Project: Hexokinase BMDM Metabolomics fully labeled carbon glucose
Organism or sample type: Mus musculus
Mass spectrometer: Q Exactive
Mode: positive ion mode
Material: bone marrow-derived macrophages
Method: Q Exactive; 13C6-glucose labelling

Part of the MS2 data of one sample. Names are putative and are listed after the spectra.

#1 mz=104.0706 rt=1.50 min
(56.0498,7) "C3H6N+"; (58.0655,100) "C3H8N+"; (60.0811,44) "C3H10N+"; (86.0599,15) "C4H8NO+"; (87.0441,19) "C4H7O2+"; (99.0574,6); (104.0707,26) "C4H10NO2+ (precursor)"
#2 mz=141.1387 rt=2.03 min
(55.0546,11) "C4H7+"; (72.0810,1); (83.0855,59) "C6H11+"; (100.1121,100) "C6H14N+"; (112.0873,1); (125.8361,1)
#3 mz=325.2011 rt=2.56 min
(57.0702,9) "C4H9+"; (111.0441,7) "C6H7O2+"; (115.0390,3); (125.0599,1); (135.0443,1); (149.0962,2); (153.0547,11) "C8H9O3+"; (163.0390,1); (163.1117,2); (181.0496,4) "C9H9O4+"; (181.1225,3); (191.1067,7) "C12H15O2+"; (209.1173,100) "C12H17O3+"; (219.1016,3); (237.1122,17) "C13H17O4+"
#4 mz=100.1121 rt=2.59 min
(55.0546,51) "C4H7+"; (59.0605,2); (83.0856,100) "C6H11+"; (100.1122,28) "C6H14N+ (precursor)"
#5 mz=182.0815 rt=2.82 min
(50.0138,6); (55.0546,13) "C4H7+"; (57.9791,5); (63.8980,6); (69.0698,7) "C5H9+"; (83.0856,30) "C6H11+"; (93.0698,9) "C7H9+"; (96.0807,9) "C6H10N+"; (100.1123,44); (114.0915,100); (123.0805,7) "C8H11O+"; (136.0008,10); (136.0758,13) "C8H10NO+"; (138.0938,11); (154.0861,26) "C8H12NO2+"; (182.0810,13) "C9H12NO3+ (precursor)"
#6 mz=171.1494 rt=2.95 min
(55.0546,9) "C4H7+"; (72.0445,89) "C3H6NO+"; (83.0855,31) "C6H11+"; (89.0710,100) "C3H9N2O+"; (171.1494,64) "C9H19N2O+ (precursor)"
#7 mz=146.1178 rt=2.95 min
(56.0823,2); (58.0655,5) "C3H8N+"; (62.9292,3); (64.9273,5); (69.0700,3); (72.0809,100) "C4H10N+"; (75.0918,7); (81.0337,2); (82.0183,2); (82.0650,4); (84.0807,6) "C5H10N+"; (86.0601,3); (86.0965,33) "C5H12N+"; (87.0545,3); (100.0755,6) "C5H10NO+"; (109.0280,2); (112.1121,25); (121.9663,11); (122.9698,12); (123.9647,18); (128.0705,3); (128.0994,4); (129.0650,4); (129.1387,12); (146.1194,3)
#8 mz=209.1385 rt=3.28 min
(59.0495,26) "C3H7O+"; (60.0527,10); (87.0442,36) "C4H7O2+"; (89.0597,85) "C4H9O2+"; (90.0632,8); (103.0756,11) "C5H11O2+"; (104.0780,4); (107.0704,100) "C4H11O3+"; (132.0845,3); (157.8433,4)
#9 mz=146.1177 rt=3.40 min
(57.0336,1); (58.0655,8) "C3H8N+"; (59.0050,1); (59.0491,1); (62.9292,1); (70.0653,2); (72.0809,100) "C4H10N+"; (75.0918,6); (81.0336,2); (83.0492,3); (84.0809,4); (86.0601,31) "C4H8NO+"; (87.0546,2); (98.0965,24) "C6H12N+"; (100.0759,7) "C5H10NO+"; (101.0599,4) "C5H9O2+"; (108.9007,1); (110.0602,2); (110.8576,2); (111.0441,1); (112.1122,25); (114.0483,1); (114.0548,7); (116.1071,12) "C6H14NO+"; (121.9664,3); (122.9699,2); (123.9642,3); (128.0705,2); (128.0996,3); (129.0652,5); (129.1385,12); (140.8328,1); (146.1184,16) "C7H16NO2+ (precursor)"
#10 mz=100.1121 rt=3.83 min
(51.0114,2); (54.0670,2); (55.0546,44) "C4H7+"; (58.0290,8); (69.0336,7); (83.0856,100) "C6H11+"; (98.0596,2); (100.1120,27) "C6H14N+ (precursor)"
#11 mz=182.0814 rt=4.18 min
(55.0546,13) "C4H7+"; (83.0855,100) "C6H11+"; (89.0597,14) "C4H9O2+"; (93.0696,19) "C7H9+"; (96.0448,17) "C5H6NO+"; (98.0595,14) "C5H8NO+"; (100.1120,99); (103.0759,17); (133.9646,12); (136.0761,49) "C8H10NO+"; (137.0598,22) "C8H9O2+"; (154.0866,47) "C8H12NO2+"; (164.0707,16) "C9H10NO2+"; (182.0816,36) "C9H12NO3+ (precursor)"
#12 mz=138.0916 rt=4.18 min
(67.0471,5); (93.0701,7) "C7H9+"; (121.0400,7); (121.0647,15) "C8H9O+"; (138.0919,100) "C8H12NO+ (precursor)"

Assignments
1 (104.0706): Composition C4H10NO2+; not identified further.
2 (141.1387): Best ion formula, uncertain: C8H17N2+.
3 (325.2011): Best ion formula, uncertain: C18H29O5+.
4 (100.1121): Composition C6H14N+; not identified further. Likely class: Organonitrogen compounds.
5 (182.0815): Composition C9H12NO3+; not identified further.
6 (171.1494): C9H19N2O+; most likely C9H18N2O as [M+H]+. No structure assigned.
Structure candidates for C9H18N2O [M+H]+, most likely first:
3-Cyclohexyl-1,1-dimethylurea, CN(C)C(=O)NC1CCCCC1 0.14
something else 0.86
7 (146.1178): Composition C7H16NO2+; not identified further. Likely class: Carboxylic acids and derivatives.
8 (209.1385): C9H21O5+; most likely C9H20O5 as [M+H]+. No structure assigned. Likely class: Organooxygen compounds.
Structure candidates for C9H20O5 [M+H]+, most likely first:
COCCOCCOCCOCCO 0.43
3-[2-[2-(2-hydroxyethoxy)ethoxy]ethoxy]propan-1-ol, OCCCOCCOCCOCCO (in silico) 0.03
something else 0.54
9 (146.1177): Composition C7H16NO2+; not identified further.
10 (100.1121): Neutral formula C6H13N ([M+H]+); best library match Cyclohexylamine, SMILES C1CCC(N)CC1. Compound class: Organic nitrogen compounds / Organonitrogen compounds.
11 (182.0814): Composition C9H12NO3+; not identified further.
Structure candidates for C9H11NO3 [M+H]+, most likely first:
Tyrosine, NC(Cc1ccc(O)cc1)C(=O)O 0.13
CC12C(=O)N=C(O)C1C1CCC2O1 0.05
something else 0.82
12 (138.0916): Composition C8H12NO+; not identified further.
